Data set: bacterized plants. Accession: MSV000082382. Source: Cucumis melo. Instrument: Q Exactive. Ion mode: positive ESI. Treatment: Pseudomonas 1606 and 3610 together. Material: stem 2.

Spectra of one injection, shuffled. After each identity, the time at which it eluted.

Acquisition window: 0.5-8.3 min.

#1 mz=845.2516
433.1127[6%][C21H21O10+] 415.1011[12%][C21H19O9+] 397.0924[10%][C21H17O8+] 395.1343[12%][C19H23O9+] 379.0827[11%][C21H15O7+] 367.0811[16%][C20H15O7+] 337.0694[21%] 313.0700[51%][C17H13O6+] 283.0597[32%][C16H11O5+] 251.0913[67%][C13H15O5+] 219.0657[26%][C12H11O4+] 215.0703[5%][C13H11O3+] 177.0546[100%][C10H9O3+] 145.0285[28%][C9H5O2+]
ID: The ion is C40H45O20+. Likely class: Flavonoids. Eluted at 148 s.

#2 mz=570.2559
313.0915[13%][C14H17O8+] 295.0811[10%][C14H15O7+] 249.1130[3%] 223.1334[3%] 219.1018[11%][C13H15O3+] 205.1229[4%][C13H17O2+] 193.1225[12%][C12H17O2+] 169.0497[20%][C8H9O4+] 151.0392[100%][C8H7O3+] 125.0599[3%] 121.0648[5%][C8H9O+] 109.0287[2%] 81.0337[2%]
ID: Likely formula C27H36O12 ([M+NH4]+, ion C27H40NO12+). Likely class: Tannins. Eluted at 155 s.
Chance of each structure for C27H36O12 [M+NH4]+: COc1cc(C(=O)OCC2OC(OC(C)C=CC3(O)C4(C)COC3(C)CC(=O)C4)C(O)C(O)C2O)ccc1O (in silico) 0.20; other 0.80

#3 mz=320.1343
224.0744[2%] 207.0659[2%] 158.1008[4%] 158.0531[2%] 157.0968[4%] 145.0499[7%][C6H9O4+] 141.0547[100%][C7H9O3+] 127.0391[8%][C6H7O3+] 109.0285[73%][C6H5O2+] 97.0285[8%][C5H5O2+] 91.0390[2%] 85.0286[25%][C4H5O2+] 81.0338[4%]
ID: The ion is C13H22NO8+. Eluted at 33 s.

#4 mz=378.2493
265.1707[3%] 199.1328[4%] 181.1224[21%][C11H17O2+] 181.0873[3%] 153.1274[19%][C10H17O+] 143.8537[3%] 135.1169[100%][C10H15+] 121.1507[3%] 107.0856[81%][C8H11+] 95.0857[15%][C7H11+] 93.0699[41%][C7H9+] 91.0546[3%] 85.0286[5%][C4H5O2+] 81.0701[5%][C6H9+]
ID: Likely formula C18H32O7 ([M+NH4]+, ion C18H36NO7+). Eluted at 135 s.

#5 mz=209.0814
209.0816[11%][precursor] 191.0704[8%][C11H11O3+] 181.0858[20%][C10H13O3+] 177.0550[27%][C10H9O3+] 153.0912[19%][C9H13O2+] 149.0600[100%][C9H9O2+] 125.0599[22%][C7H9O2+] 121.0649[68%][C8H9O+] 106.0415[60%][C7H6O+•] 103.0544[12%][C8H7+] 93.0700[13%][C7H9+] 93.0336[29%][C6H5O+] 91.0543[17%][C7H7+] 84.9599[13%]
ID: The ion is C11H13O4+. Eluted at 143 s.

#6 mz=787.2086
538.1567[18%] 431.0989[16%][C21H19O10+] 367.0819[23%][C20H15O7+] 353.0651[25%][C19H13O7+] 343.0815[38%][C18H15O7+] 329.0656[58%][C17H13O7+] 325.0765[23%][C11H17O11+] 324.0757[31%] 313.0708[27%][C17H13O6+] 306.0643[16%] 299.0554[31%][C16H11O6+] 177.0548[100%][C10H9O3+] 163.0392[91%][C9H7O3+] 145.0285[35%][C9H5O2+]
ID: Likely formula C37H38O19 ([M+H]+, ion C37H39O19+). Eluted at 152 s.
Chance of each structure for C37H38O19 [M+H]+: COc1cc(C=CC(=O)OCC2OC(OC3C(c4c(O)cc5oc(-c6ccc(O)c(O)c6)cc(=O)c5c4O)OC(CO)C(O)C3O)C(O)C(O)C2O)ccc1O 0.16; 7-O-(6-feruoylglucosyl)isoorientin, COc1cc(C=CC(=O)OCC2OC(Oc3cc4oc(-c5ccc(O)c(O)c5)cc(=O)c4c(O)c3C3OC(CO)C(O)C(O)C3O)C(O)C(O)C2O)ccc1O 0.08; other 0.76

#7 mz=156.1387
156.1386[100%][precursor] 138.1273[4%][C9H16N+] 121.1012[3%][C9H13+] 114.0550[2%] 97.1013[3%][C7H13+] 95.0856[10%][C7H11+] 93.0701[20%][C7H9+] 91.0700[2%] 79.0545[11%][C6H7+]
ID: The ion is C9H18NO+. Eluted at 105 s.
Chance of each structure for C9H19NO2 [M+H-H2O]+: 9-aminononanoic acid, NCCCCCCCCC(=O)O 0.41; other 0.59

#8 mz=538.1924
538.1908[28%][precursor] 520.1818[20%][C25H30NO11+] 351.1067[4%] 332.1326[14%] 207.0654[100%][C11H11O4+] 204.0661[4%][C11H10NO3+] 175.0389[40%][C10H7O3+] 170.0813[45%][C8H12NO3+] 152.0708[54%][C8H10NO2+] 147.0441[5%][C9H7O2+] 137.0596[9%][C8H9O2+] 134.0600[13%][C8H8NO+] 124.0757[13%][C7H10NO+] 106.0651[13%][C7H8N+]
ID: The ion is C25H32NO12+. Eluted at 136 s.

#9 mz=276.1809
276.1811[35%][precursor] 258.1707[21%][C13H24NO4+] 162.0921[6%][C10H12NO+] 160.0971[100%][C7H14NO3+] 142.0861[29%][C7H12NO2+] 139.1119[7%][C9H15O+] 124.0756[8%][C7H10NO+] 120.0654[8%][C4H10NO3+] 104.0712[6%][C4H10NO2+] 100.0758[7%][C5H10NO+] 99.0806[42%][C6H11O+] 98.0606[5%][C5H8NO+] 96.0807[5%][C6H10N+] 80.0499[5%][C5H6N+]
ID: Likely formula C13H25NO5 ([M+H]+, ion C13H26NO5+). Eluted at 146 s.

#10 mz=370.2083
208.0968[4%] 191.1280[90%][C9H19O4+] 173.1172[15%][C9H17O3+] 133.0865[9%][C6H13O3+] 117.0912[29%][C6H13O2+] 115.0755[100%][C6H11O2+] 97.0650[7%][C6H9O+] 97.0292[5%][C5H5O2+] 85.0287[7%][C4H5O2+] 75.0445[22%][C3H7O2+]
ID: Likely formula C15H28O9 ([M+NH4]+, ion C15H32NO9+). Eluted at 91 s.

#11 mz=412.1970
274.1286[11%][C12H20NO6+] 235.0969[69%][C13H15O4+] 232.1699[13%][C15H22NO+] 205.0863[12%][C12H13O3+] 189.0916[15%][C12H13O2+] 179.0703[25%][C10H11O3+] 175.0754[49%][C11H11O2+] 163.0755[74%][C10H11O2+] 138.0631[19%] 137.0599[100%][C8H9O2+] 131.0490[11%][C9H7O+] 121.0285[30%][C7H5O2+] 85.0285[7%][C4H5O2+] 84.0810[15%]
ID: Likely formula C20H26O8 ([M+NH4]+, ion C20H30NO8+). Eluted at 124 s.

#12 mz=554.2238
357.1339[100%][C20H21O6+] 327.1231[56%][C19H19O5+] 309.1120[37%] 307.0968[47%] 277.0859[38%][C18H13O3+] 233.0811[82%][C13H13O4+] 215.0701[49%][C13H11O3+] 203.0706[75%][C12H11O3+] 179.0704[61%][C10H11O3+] 177.0548[39%][C10H9O3+] 175.0759[26%][C11H11O2+] 161.0597[39%][C10H9O2+] 147.0438[29%][C9H7O2+] 137.0600[88%][C8H9O2+]
ID: Likely formula C26H32O12 ([M+NH4]+, ion C26H36NO12+). Eluted at 145 s.

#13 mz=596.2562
399.1653[5%][C19H27O9+] 237.1128[32%][C13H17O4+] 219.1020[2%] 201.0913[2%] 175.0754[2%] 165.0913[2%] 163.0756[100%][C10H11O2+] 162.0674[5%] 161.0601[14%][C10H9O2+] 148.0521[25%][C9H8O2+•] 133.0652[2%] 131.0493[77%][C9H7O+] 103.0542[6%][C8H7+] 85.0286[6%][C4H5O2+]
ID: Likely formula C25H38O15 ([M+NH4]+, ion C25H42NO15+). Eluted at 99 s.

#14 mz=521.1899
272.0894[100%][C13H15NNaO4+] 161.0211[11%][C7H6NaO3+] 106.0628[10%][C5H9NNa+]
ID: The ion is C26H30N2NaO8+. Eluted at 153 s.

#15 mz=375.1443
357.1233[2%] 309.1130[3%] 297.1135[3%] 295.0965[3%] 285.1129[3%] 252.0758[3%] 243.0882[13%] 203.0708[4%][C12H11O3+] 177.0551[2%] 175.0761[7%][C11H11O2+] 167.0703[39%][C9H11O3+] 161.0597[4%][C10H9O2+] 143.0492[2%] 137.0598[100%][C8H9O2+]
ID: The ion is C20H23O7+. Eluted at 130 s.
Chance of each structure for C20H22O7 [M+H]+: Nortrachelogenin, COc1cc(CC2COC(=O)C2(O)Cc2ccc(O)c(OC)c2)ccc1O 0.06; COc1cc(C2OCC3(OC3c3ccc(O)c(OC)c3)C2CO)ccc1O 0.04; other 0.90

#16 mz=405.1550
375.1445[4%] 339.1220[8%][C20H19O5+] 327.1230[3%] 315.1216[5%] 302.1954[8%] 297.1117[4%] 295.0966[5%][C18H15O4+] 203.0703[11%][C12H11O3+] 191.0705[5%][C11H11O3+] 175.0756[4%][C11H11O2+] 167.0705[100%][C9H11O3+] 161.0599[9%][C10H9O2+] 153.0550[6%][C8H9O3+] 107.0494[11%][C7H7O+]
ID: The ion is C21H25O8+. Eluted at 127 s.

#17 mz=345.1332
309.1135[5%][C19H17O4+] 297.1123[5%][C18H17O4+] 285.1117[4%][C17H17O4+] 267.1022[10%][C17H15O3+] 265.0857[5%][C17H13O3+] 255.1012[8%][C16H15O3+] 237.0911[6%][C16H13O2+] 223.0759[4%][C15H11O2+] 203.0700[4%] 191.0704[26%][C11H11O3+] 175.0756[5%][C11H11O2+] 161.0601[4%][C10H9O2+] 137.0598[90%][C8H9O2+] 107.0492[100%][C7H7O+]
ID: The ion is C19H21O6+. Eluted at 118 s.

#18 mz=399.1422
399.1420[100%][precursor] 290.7229[3%] 237.9571[4%] 237.1102[8%][C11H18NaO4+] 202.0605[18%][C10H11NaO3+•] 102.9131[3%]
ID: The ion is C20H24NaO7+. Eluted at 150 s.
Chance of each structure for C20H24O7 [M+Na]+: COc1cc(C(O)C(CO)Oc2ccc(C=CCO)cc2OC)ccc1O 0.09; CC=Cc1cc(O)c(OC(C)C(O)c2cc(O)c(O)c(OC)c2)c(OC)c1 (in silico) 0.06; other 0.85

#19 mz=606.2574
345.1344[19%][C19H21O6+] 343.1190[11%][C19H19O6+] 297.1122[22%][C18H17O4+] 285.1119[11%][C17H17O4+] 280.0741[8%] 265.0860[9%][C17H13O3+] 235.0758[10%][C16H11O2+] 233.0805[10%][C13H13O4+] 221.0809[29%][C12H13O4+] 203.0703[56%][C12H11O3+] 191.0703[51%][C11H11O3+] 179.0704[8%][C10H11O3+] 161.0596[36%][C10H9O2+] 137.0598[100%][C8H9O2+]
ID: Likely formula C30H36O12 ([M+NH4]+, ion C30H40NO12+). Eluted at 140 s.

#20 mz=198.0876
198.0885[3%][precursor] 180.1748[3%] 180.0654[2%] 170.0815[2%] 156.0771[15%][C6H10N3O2+] 152.0710[3%] 130.0500[100%][C5H8NO3+] 112.0393[6%][C5H6NO2+] 110.0713[7%][C5H8N3+] 88.0394[57%][C3H6NO2+] 84.0446[27%][C4H6NO+]
ID: Likely formula C8H11N3O3 ([M+H]+, ion C8H12N3O3+). Eluted at 34 s.
Chance of each structure for C8H11N3O3 [M+H]+: 2-acetamido-3-pyrazol-1-ylpropanoic acid, CC(=O)NC(Cn1cccn1)C(=O)O (in silico) 0.11; other 0.89

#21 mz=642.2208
311.1276[27%][C19H19O4+] 193.0318[26%][C10H9O2S+] 187.0758[24%][C12H11O2+] 179.0704[100%][C10H11O3+] 175.0756[17%][C11H11O2+] 165.0546[14%][C9H9O3+] 161.0600[57%][C10H9O2+] 151.0756[53%][C9H11O2+] 147.0441[23%][C9H7O2+] 137.0598[53%][C8H9O2+] 133.0287[16%][C8H5O2+] 131.0491[17%][C9H7O+] 119.0493[40%][C8H7O+] 91.0544[14%][C7H7+]
ID: The ion is C29H40NO13S+. Eluted at 121 s.

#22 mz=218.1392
218.1390[100%][precursor] 200.1285[27%][C10H18NO3+] 114.0916[35%][C6H12NO+] 99.0439[2%][C5H7O2+] 97.0882[3%] 87.0999[3%] 87.0441[6%][C4H7O2+] 86.0967[2%][C5H12N+] 83.0861[5%][C6H11+]
ID: The ion is C10H20NO4+. Eluted at 84 s.

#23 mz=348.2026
348.2022[61%][precursor] 330.1905[4%] 288.1805[100%][C14H26NO5+] 270.1700[6%][C14H24NO4+] 151.0755[39%][C9H11O2+] 134.0813[5%][C5H12NO3+] 98.0604[3%]
ID: Best ion formula, uncertain: C16H30NO7+. Another ion of the same compound would help confirm this. Eluted at 112 s.

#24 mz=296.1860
296.1859[23%][precursor] 278.1752[100%][C16H24NO3+] 251.1109[13%] 250.1804[23%][C15H24NO2+] 234.1854[7%][C15H24NO+] 232.1692[3%] 154.0861[3%] 131.0901[18%] 130.0863[25%][C6H12NO2+] 122.0318[26%] 121.0286[31%][C7H5O2+] 110.0966[3%] 85.0842[4%] 84.0811[8%][C5H10N+]
ID: Likely formula C16H25NO4 ([M+H]+, ion C16H26NO4+). Eluted at 152 s.
Chance of each structure for C16H25NO4 [M+H]+: CCCCCCCNC(Cc1ccc(O)c(O)c1)C(=O)O 0.15; CCCCCCCC1C(C(=O)O)=C(C)NC(C)=C1C(=O)O 0.08; CC(C)C1C(O)OC(=O)C1C1CCC2CN(C)C(=O)C21C 0.05; other 0.72

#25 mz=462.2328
265.1435[100%][C15H21O4+] 247.1329[35%][C15H19O3+] 229.1220[12%][C15H17O2+] 217.1232[8%][C14H17O2+] 211.1120[4%] 203.1065[11%][C13H15O2+] 201.1277[8%][C14H17O+] 187.1118[12%][C13H15O+] 175.0761[15%][C11H11O2+] 165.0915[7%][C10H13O2+] 163.0390[12%][C9H7O3+] 161.0966[10%][C11H13O+] 151.0393[9%][C8H7O3+] 135.0803[13%][C9H11O+]
ID: Likely formula C21H32O10 ([M+NH4]+, ion C21H36NO10+). Eluted at 94 s.
Chance of each structure for C21H32O10 [M+NH4]+: dihydrophaseic acid 4-O-glucoside, CC(C=CC1(O)C2(C)COC1(C)CC(OC1OC(CO)C(O)C(O)C1O)C2)=CC(=O)O 0.27; CC1C2(OC3OC(CO)C(O)C(O)C3O)CC34CC(=O)OC3(CC(O)C4C)C1(C)CO2 0.05; other 0.68
